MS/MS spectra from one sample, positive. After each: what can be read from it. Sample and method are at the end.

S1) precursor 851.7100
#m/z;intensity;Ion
851.7094;100;precursor
95.0860;18;C7H11+
81.0705;16;C6H9+
67.0550;14;C5H7+
69.0706;9;C5H9+
109.1016;8;C8H13+
83.0861;7;C6H11+
71.0862;7;C5H11+
97.1018;5;C7H13+
93.0704;5;C7H9+
121.1015;5;C9H13+
549.4879;5;
551.4904;4;
571.4680;4;
85.1017;4;C6H13+
123.1171;4;C9H15+
575.5023;4;C35H68NaO4+
107.0859;4;C8H11+
79.0547;3;C6H7+
135.1168;3;C10H15+
595.4691;3;
96.0891;3;
Call: Ion C53H96NaO6+, likely [M+Na]+ of C53H96O6; structure open. (p = 0.92). It comes off at 1095 s.

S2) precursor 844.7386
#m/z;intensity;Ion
577.5186;100;
95.0860;97;C7H11+
81.0705;89;C6H9+
67.0549;72;C5H7+
523.4724;63;C33H63O4+
71.0862;55;C5H11+
109.1014;51;C8H13+
69.0706;47;C5H9+
195.0361;46;
83.0861;46;C6H11+
571.4725;45;C37H63O4+
93.0703;41;C7H9+
121.1012;38;C9H13+
79.0549;34;C6H7+
116.9682;33;
85.1018;33;C6H13+
91.0547;33;C7H7+
545.4564;30;C35H61O4+
97.1016;28;C7H13+
135.1170;26;C10H15+
107.0858;24;C8H11+
123.1166;22;C9H15+
Call: [M+NH4]+ of TG 50:4, C53H94O6 (rule-based lipid annotation). Only the total of carbons and double bonds is known. It comes off at 1090 s.

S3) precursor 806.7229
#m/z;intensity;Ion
535.4717;100;
81.0705;53;C6H9+
95.0859;53;C7H11+
69.0706;38;C5H9+
121.1012;38;C9H13+
83.0861;34;C6H11+
67.0549;33;C5H7+
109.1014;29;C8H13+
135.1168;27;C10H15+
549.4869;27;
71.0862;25;C5H11+
547.4717;24;
97.1016;23;C7H13+
57.0707;23;C4H9+
521.4562;20;C33H61O4+
93.0704;20;C7H9+
123.1170;18;C9H15+
111.0806;17;C7H11O+
85.1017;16;C6H13+
533.4564;14;C34H61O4+
507.4404;14;
561.4880;13;C36H65O4+
Call: triacylglycerol; TG 47:2; C50H92O6; [M+NH4]+. It comes off at 1089 s.

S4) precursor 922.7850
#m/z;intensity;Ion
95.0860;100;C7H11+
81.0705;97;C6H9+
575.5033;92;C37H67O4+
67.0550;74;C5H7+
601.5190;65;C39H69O4+
91.0547;63;C7H7+
93.0704;54;C7H9+
79.0549;49;C6H7+
109.1015;41;C8H13+
105.0703;38;C8H9+
69.0706;37;C5H9+
121.1013;36;C9H13+
119.0857;36;C9H11+
577.5199;36;C37H69O4+
83.0862;31;C6H11+
603.5350;30;C39H71O4+
107.0860;29;C8H11+
133.1012;27;C10H13+
131.0856;26;C10H11+
71.0863;24;C5H11+
625.5174;24;
649.5174;24;
Call: triacylglycerol; TG 56:7; C59H100O6; [M+NH4]+. It comes off at 1097 s.

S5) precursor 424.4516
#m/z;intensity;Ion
300.3260;100;C19H42NO+
123.1170;86;C9H15+
83.0861;65;C6H11+
81.0705;28;C6H9+
57.0706;9;C4H9+
284.3312;7;C19H42N+
55.0551;7;C4H7+
95.0859;7;C7H11+
301.3297;6;
71.0862;6;C5H11+
92.0241;5;
92.0184;4;
300.3604;4;
85.1015;3;
67.0551;3;
Call: Composition C28H58NO+; not identified further. (p = 0.98). It comes off at 1091 s.

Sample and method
Organism or sample type: Homo sapiens
Mass spectrometer: Q-Exactive MS
Study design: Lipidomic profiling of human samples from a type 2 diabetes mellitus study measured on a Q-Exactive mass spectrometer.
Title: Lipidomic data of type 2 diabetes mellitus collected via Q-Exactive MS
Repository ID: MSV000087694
